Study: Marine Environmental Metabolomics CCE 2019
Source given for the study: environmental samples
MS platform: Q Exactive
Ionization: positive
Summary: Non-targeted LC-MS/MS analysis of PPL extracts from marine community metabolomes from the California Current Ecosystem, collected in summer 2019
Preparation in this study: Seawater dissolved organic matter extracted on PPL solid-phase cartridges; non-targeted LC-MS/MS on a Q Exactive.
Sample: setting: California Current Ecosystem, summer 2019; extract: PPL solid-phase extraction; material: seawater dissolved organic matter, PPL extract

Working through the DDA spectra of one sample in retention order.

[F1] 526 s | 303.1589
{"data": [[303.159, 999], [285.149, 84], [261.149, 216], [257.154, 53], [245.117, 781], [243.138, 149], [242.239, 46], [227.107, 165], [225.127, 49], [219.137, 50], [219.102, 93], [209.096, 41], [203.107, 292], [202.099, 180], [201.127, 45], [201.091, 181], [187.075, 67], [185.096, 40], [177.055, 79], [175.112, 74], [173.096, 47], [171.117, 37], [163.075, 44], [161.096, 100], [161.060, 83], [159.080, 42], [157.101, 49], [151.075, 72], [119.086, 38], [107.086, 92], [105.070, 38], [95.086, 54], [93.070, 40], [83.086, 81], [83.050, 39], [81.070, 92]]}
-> Composition C18H23O4+; not identified further.
Peak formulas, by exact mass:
  81.070 = C6H9+
  83.050 = C5H7O+
  83.086 = C6H11+
  93.070 = C7H9+
  95.086 = C7H11+
  105.070 = C8H9+
  107.086 = C8H11+
  119.086 = C9H11+
  151.075 = C9H11O2+
  157.101 = C12H13+
  159.080 = C11H11O+
  161.060 = C10H9O2+
  161.096 = C11H13O+
  163.075 = C10H11O2+
  171.117 = C13H15+
  173.096 = C12H13O+
  175.112 = C12H15O+
  177.055 = C10H9O3+
  185.096 = C13H13O+
  187.075 = C12H11O2+
  201.091 = C13H13O2+
  201.127 = C14H17O+
  202.099 = C13H14O2+•
  203.107 = C13H15O2+
  209.096 = C15H13O+ (loss of C3H10O3)
  219.102 = C13H15O3+ (loss of C5H8O)
  225.127 = C16H17O+ (loss of C2H6O3)
  227.107 = C15H15O2+ (loss of C3H8O2)
  243.138 = C16H19O2+ (loss of C2H4O2)
  245.117 = C15H17O3+ (loss of C3H6O)
  257.154 = C17H21O2+ (loss of CH2O2)
  261.149 = C16H21O3+ (loss of C2H2O)
  285.149 = C18H21O3+ (loss of H2O)
  303.159 = precursor

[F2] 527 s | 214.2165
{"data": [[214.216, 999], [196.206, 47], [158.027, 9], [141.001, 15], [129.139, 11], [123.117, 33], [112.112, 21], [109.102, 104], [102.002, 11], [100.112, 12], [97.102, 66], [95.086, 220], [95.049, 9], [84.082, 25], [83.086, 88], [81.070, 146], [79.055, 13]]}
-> Likely formula C13H27NO ([M+H]+, ion C13H28NO+).
Candidates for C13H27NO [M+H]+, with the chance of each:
  2-aminotridec-4-en-1-ol, CCCCCCCCC=CCC(N)CO 0.23
  13-aminotridecan-2-one, CC(=O)CCCCCCCCCCCN 0.13
  11-(oxiran-2-yl)undecan-1-amine, NCCCCCCCCCCCC1CO1 0.08
  none of these 0.56
Peak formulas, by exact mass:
  79.055 = C6H7+
  81.070 = C6H9+
  83.086 = C6H11+
  84.082 = C5H10N+
  95.086 = C7H11+
  97.102 = C7H13+
  100.112 = C6H14N+
  109.102 = C8H13+
  112.112 = C7H14N+
  196.206 = C13H26N+ (loss of H2O)
  214.216 = precursor

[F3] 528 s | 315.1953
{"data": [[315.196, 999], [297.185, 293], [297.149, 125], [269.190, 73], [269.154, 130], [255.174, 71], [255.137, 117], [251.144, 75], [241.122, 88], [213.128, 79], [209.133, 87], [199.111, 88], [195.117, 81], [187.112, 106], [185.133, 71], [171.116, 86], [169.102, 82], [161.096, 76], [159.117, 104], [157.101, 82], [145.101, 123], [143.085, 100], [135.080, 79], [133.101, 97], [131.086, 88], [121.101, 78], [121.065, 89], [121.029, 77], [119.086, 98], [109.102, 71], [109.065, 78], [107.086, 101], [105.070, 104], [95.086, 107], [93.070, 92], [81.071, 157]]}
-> Composition C20H27O3+; not identified further.
Peak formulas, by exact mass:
  81.071 = C6H9+
  93.070 = C7H9+
  95.086 = C7H11+
  105.070 = C8H9+
  107.086 = C8H11+
  109.065 = C7H9O+
  109.102 = C8H13+
  119.086 = C9H11+
  121.029 = C7H5O2+
  121.065 = C8H9O+
  131.086 = C10H11+
  135.080 = C9H11O+
  143.085 = C11H11+
  157.101 = C12H13+
  159.117 = C12H15+
  161.096 = C11H13O+
  169.102 = C13H13+
  185.133 = C14H17+
  187.112 = C13H15O+
  195.117 = C15H15+
  209.133 = C16H17+
  213.128 = C15H17O+
  251.144 = C18H19O+ (loss of C2H8O2)
  269.154 = C18H21O2+ (loss of C2H6O)
  269.190 = C19H25O+ (loss of CH2O2)
  297.185 = C20H25O2+ (loss of H2O)
  315.196 = precursor

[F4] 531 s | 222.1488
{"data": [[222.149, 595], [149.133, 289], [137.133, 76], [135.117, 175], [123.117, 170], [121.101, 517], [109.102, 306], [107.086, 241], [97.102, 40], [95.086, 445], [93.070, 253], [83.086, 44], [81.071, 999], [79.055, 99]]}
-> Composition C13H20NO2+; not identified further.
Peak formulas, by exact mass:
  79.055 = C6H7+
  81.071 = C6H9+
  83.086 = C6H11+
  93.070 = C7H9+
  95.086 = C7H11+
  97.102 = C7H13+
  107.086 = C8H11+
  109.102 = C8H13+
  123.117 = C9H15+ (loss of C4H5NO2)
  135.117 = C10H15+ (loss of C3H5NO2)
  137.133 = C10H17+ (loss of C3H3NO2)
  149.133 = C11H17+ (loss of C2H3NO2)
  222.149 = precursor

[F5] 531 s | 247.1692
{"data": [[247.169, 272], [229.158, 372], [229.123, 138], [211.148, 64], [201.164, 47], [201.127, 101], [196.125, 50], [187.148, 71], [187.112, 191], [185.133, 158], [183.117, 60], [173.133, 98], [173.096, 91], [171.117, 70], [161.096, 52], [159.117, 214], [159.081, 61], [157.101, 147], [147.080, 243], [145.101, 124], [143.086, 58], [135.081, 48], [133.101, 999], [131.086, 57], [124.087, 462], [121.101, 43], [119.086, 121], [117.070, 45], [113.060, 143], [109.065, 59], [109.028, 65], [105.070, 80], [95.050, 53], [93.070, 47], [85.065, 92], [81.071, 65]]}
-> Composition C16H23O2+; not identified further.
Peak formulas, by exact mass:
  81.071 = C6H9+
  85.065 = C5H9O+
  93.070 = C7H9+
  95.050 = C6H7O+
  105.070 = C8H9+
  109.028 = C6H5O2+
  109.065 = C7H9O+
  113.060 = C6H9O2+
  117.070 = C9H9+
  119.086 = C9H11+
  131.086 = C10H11+
  135.081 = C9H11O+
  143.086 = C11H11+
  147.080 = C10H11O+
  157.101 = C12H13+ (loss of C4H10O2)
  159.081 = C11H11O+ (loss of C5H12O)
  159.117 = C12H15+ (loss of C4H8O2)
  161.096 = C11H13O+ (loss of C5H10O)
  171.117 = C13H15+ (loss of C3H8O2)
  173.096 = C12H13O+ (loss of C4H10O)
  173.133 = C13H17+ (loss of C3H6O2)
  183.117 = C14H15+ (loss of C2H8O2)
  185.133 = C14H17+ (loss of C2H6O2)
  187.112 = C13H15O+ (loss of C3H8O)
  201.127 = C14H17O+ (loss of C2H6O)
  201.164 = C15H21+ (loss of CH2O2)
  211.148 = C16H19+ (loss of 2 H2O)
  229.158 = C16H21O+ (loss of H2O)
  247.169 = precursor

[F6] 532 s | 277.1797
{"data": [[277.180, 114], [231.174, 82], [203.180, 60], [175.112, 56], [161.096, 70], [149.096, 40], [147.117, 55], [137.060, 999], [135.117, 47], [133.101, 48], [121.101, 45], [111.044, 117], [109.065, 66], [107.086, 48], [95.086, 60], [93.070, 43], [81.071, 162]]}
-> Composition C17H25O3+; not identified further.
Peak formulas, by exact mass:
  81.071 = C6H9+
  93.070 = C7H9+
  95.086 = C7H11+
  107.086 = C8H11+
  109.065 = C7H9O+
  111.044 = C6H7O2+
  135.117 = C10H15+
  137.060 = C8H9O2+
  147.117 = C11H15+
  149.096 = C10H13O+
  161.096 = C11H13O+
  175.112 = C12H15O+
  203.180 = C15H23+ (loss of C2H2O3)
  231.174 = C16H23O+ (loss of CH2O2)
  277.180 = precursor

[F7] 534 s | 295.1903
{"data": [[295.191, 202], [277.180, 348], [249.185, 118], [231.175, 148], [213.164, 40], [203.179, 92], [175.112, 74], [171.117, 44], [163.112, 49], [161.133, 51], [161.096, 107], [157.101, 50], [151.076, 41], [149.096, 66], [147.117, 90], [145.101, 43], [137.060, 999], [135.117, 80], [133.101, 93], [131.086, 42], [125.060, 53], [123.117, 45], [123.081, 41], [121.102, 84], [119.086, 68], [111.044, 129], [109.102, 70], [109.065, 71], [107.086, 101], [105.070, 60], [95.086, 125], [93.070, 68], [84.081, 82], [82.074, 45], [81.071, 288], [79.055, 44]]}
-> Likely formula C17H26O4 ([M+H]+, ion C17H27O4+).
Peak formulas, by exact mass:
  79.055 = C6H7+
  81.071 = C6H9+
  93.070 = C7H9+
  95.086 = C7H11+
  105.070 = C8H9+
  107.086 = C8H11+
  109.065 = C7H9O+
  109.102 = C8H13+
  111.044 = C6H7O2+
  119.086 = C9H11+
  123.081 = C8H11O+
  123.117 = C9H15+
  125.060 = C7H9O2+
  131.086 = C10H11+
  135.117 = C10H15+
  137.060 = C8H9O2+
  147.117 = C11H15+
  149.096 = C10H13O+
  151.076 = C9H11O2+
  157.101 = C12H13+
  161.096 = C11H13O+
  161.133 = C12H17+
  163.112 = C11H15O+
  175.112 = C12H15O+
  203.179 = C15H23+ (loss of C2H4O4)
  213.164 = C16H21+ (loss of CH6O4)
  231.175 = C16H23O+ (loss of CH2O2 + H2O)
  249.185 = C16H25O2+ (loss of CH2O2)
  277.180 = C17H25O3+ (loss of H2O)
  295.191 = precursor

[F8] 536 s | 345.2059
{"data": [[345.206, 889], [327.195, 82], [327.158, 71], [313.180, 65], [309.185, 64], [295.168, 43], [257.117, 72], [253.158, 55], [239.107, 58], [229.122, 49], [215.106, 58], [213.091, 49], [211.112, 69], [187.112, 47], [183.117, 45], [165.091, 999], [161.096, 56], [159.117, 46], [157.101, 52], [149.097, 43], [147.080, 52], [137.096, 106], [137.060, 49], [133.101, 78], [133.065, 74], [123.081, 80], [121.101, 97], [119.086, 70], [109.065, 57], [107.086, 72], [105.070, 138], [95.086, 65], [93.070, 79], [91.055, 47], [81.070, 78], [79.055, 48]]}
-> Composition C21H29O4+; not identified further.
Peak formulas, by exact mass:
  79.055 = C6H7+
  81.070 = C6H9+
  91.055 = C7H7+
  93.070 = C7H9+
  95.086 = C7H11+
  105.070 = C8H9+
  107.086 = C8H11+
  109.065 = C7H9O+
  119.086 = C9H11+
  123.081 = C8H11O+
  133.065 = C9H9O+
  137.060 = C8H9O2+
  137.096 = C9H13O+
  147.080 = C10H11O+
  149.097 = C10H13O+
  157.101 = C12H13+
  159.117 = C12H15+
  161.096 = C11H13O+
  165.091 = C10H13O2+
  183.117 = C14H15+
  187.112 = C13H15O+
  211.112 = C15H15O+
  213.091 = C14H13O2+
  215.106 = C14H15O2+
  229.122 = C15H17O2+
  257.117 = C16H17O3+ (loss of C5H12O)
  327.195 = C21H27O3+ (loss of H2O)
  345.206 = precursor

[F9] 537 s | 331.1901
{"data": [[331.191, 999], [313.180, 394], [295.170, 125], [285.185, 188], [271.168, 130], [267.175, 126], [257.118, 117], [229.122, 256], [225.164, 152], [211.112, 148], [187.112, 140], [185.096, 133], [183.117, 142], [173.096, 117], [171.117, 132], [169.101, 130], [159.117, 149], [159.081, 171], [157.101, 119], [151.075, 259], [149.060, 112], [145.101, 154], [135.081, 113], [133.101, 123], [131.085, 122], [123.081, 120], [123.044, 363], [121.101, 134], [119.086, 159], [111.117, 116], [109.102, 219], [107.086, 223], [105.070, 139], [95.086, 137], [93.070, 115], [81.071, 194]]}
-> Composition C20H27O4+; not identified further.
Peak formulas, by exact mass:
  81.071 = C6H9+
  93.070 = C7H9+
  95.086 = C7H11+
  105.070 = C8H9+
  107.086 = C8H11+
  109.102 = C8H13+
  111.117 = C8H15+
  119.086 = C9H11+
  123.044 = C7H7O2+
  123.081 = C8H11O+
  131.085 = C10H11+
  135.081 = C9H11O+
  149.060 = C9H9O2+
  151.075 = C9H11O2+
  157.101 = C12H13+
  159.081 = C11H11O+
  159.117 = C12H15+
  169.101 = C13H13+
  171.117 = C13H15+
  173.096 = C12H13O+
  183.117 = C14H15+
  185.096 = C13H13O+
  187.112 = C13H15O+
  211.112 = C15H15O+
  225.164 = C17H21+
  229.122 = C15H17O2+
  257.118 = C16H17O3+ (loss of C4H10O)
  267.175 = C19H23O+ (loss of CH2O2 + H2O)
  285.185 = C19H25O2+ (loss of CH2O2)
  295.170 = C20H23O2+ (loss of 2 H2O)
  313.180 = C20H25O3+ (loss of H2O)
  331.191 = precursor

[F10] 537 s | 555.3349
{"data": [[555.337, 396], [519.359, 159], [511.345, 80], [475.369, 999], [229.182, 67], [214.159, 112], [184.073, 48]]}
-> No confident match or formula.

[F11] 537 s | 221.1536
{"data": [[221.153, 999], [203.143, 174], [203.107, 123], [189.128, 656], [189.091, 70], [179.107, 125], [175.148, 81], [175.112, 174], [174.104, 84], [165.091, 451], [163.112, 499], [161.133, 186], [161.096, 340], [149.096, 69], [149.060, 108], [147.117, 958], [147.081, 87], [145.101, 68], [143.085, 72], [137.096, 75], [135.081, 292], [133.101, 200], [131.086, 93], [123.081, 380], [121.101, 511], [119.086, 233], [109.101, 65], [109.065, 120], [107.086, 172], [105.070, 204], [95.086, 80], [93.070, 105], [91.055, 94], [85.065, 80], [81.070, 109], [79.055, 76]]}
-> Composition C14H21O2+; not identified further.
Peak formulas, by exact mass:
  79.055 = C6H7+
  81.070 = C6H9+
  85.065 = C5H9O+
  91.055 = C7H7+
  93.070 = C7H9+
  95.086 = C7H11+
  105.070 = C8H9+
  107.086 = C8H11+
  109.065 = C7H9O+
  109.101 = C8H13+
  119.086 = C9H11+
  123.081 = C8H11O+ (loss of C6H10O)
  131.086 = C10H11+ (loss of C4H10O2)
  135.081 = C9H11O+ (loss of C5H10O)
  137.096 = C9H13O+ (loss of C5H8O)
  143.085 = C11H11+ (loss of C3H10O2)
  147.081 = C10H11O+ (loss of C4H10O)
  147.117 = C11H15+ (loss of C3H6O2)
  149.060 = C9H9O2+ (loss of C5H12)
  149.096 = C10H13O+ (loss of C4H8O)
  161.096 = C11H13O+ (loss of C3H8O)
  161.133 = C12H17+ (loss of C2H4O2)
  163.112 = C11H15O+ (loss of C3H6O)
  165.091 = C10H13O2+ (loss of C4H8)
  175.112 = C12H15O+ (loss of C2H6O)
  175.148 = C13H19+ (loss of CH2O2)
  179.107 = C11H15O2+ (loss of C3H6)
  189.128 = C13H17O+ (loss of CH4O)
  203.143 = C14H19O+ (loss of H2O)
  221.153 = precursor

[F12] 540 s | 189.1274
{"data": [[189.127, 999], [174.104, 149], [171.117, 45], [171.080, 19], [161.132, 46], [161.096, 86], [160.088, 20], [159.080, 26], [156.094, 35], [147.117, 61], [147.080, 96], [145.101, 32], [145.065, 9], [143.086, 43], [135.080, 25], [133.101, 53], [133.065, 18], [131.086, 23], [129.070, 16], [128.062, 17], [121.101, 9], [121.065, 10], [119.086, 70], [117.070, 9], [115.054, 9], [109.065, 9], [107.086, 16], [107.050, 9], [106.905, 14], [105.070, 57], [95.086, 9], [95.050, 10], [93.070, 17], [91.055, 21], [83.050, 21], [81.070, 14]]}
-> Composition C13H17O+; not identified further. Possibly an in-source product of F11.
Peak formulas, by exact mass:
  81.070 = C6H9+
  83.050 = C5H7O+
  91.055 = C7H7+ (loss of C6H10O)
  93.070 = C7H9+ (loss of C6H8O)
  95.050 = C6H7O+ (loss of C7H10)
  95.086 = C7H11+ (loss of C6H6O)
  105.070 = C8H9+ (loss of C5H8O)
  107.050 = C7H7O+ (loss of C6H10)
  107.086 = C8H11+ (loss of C5H6O)
  109.065 = C7H9O+ (loss of C6H8)
  115.054 = C9H7+ (loss of C4H10O)
  117.070 = C9H9+ (loss of C4H8O)
  119.086 = C9H11+ (loss of C4H6O)
  121.065 = C8H9O+ (loss of C5H8)
  128.062 = C10H8+•
  129.070 = C10H9+ (loss of C3H8O)
  131.086 = C10H11+ (loss of C3H6O)
  133.065 = C9H9O+ (loss of C4H8)
  135.080 = C9H11O+ (loss of C4H6)
  143.086 = C11H11+ (loss of C2H6O)
  145.065 = C10H9O+ (loss of C3H8)
  147.080 = C10H11O+ (loss of C3H6)
  147.117 = C11H15+ (loss of C2H2O)
  156.094 = C12H12+•
  159.080 = C11H11O+ (loss of C2H6)
  160.088 = C11H12O+•
  161.096 = C11H13O+ (loss of C2H4)
  161.132 = C12H17+ (loss of CO)
  171.117 = C13H15+ (loss of H2O)
  174.104 = C12H14O+•
  189.127 = precursor
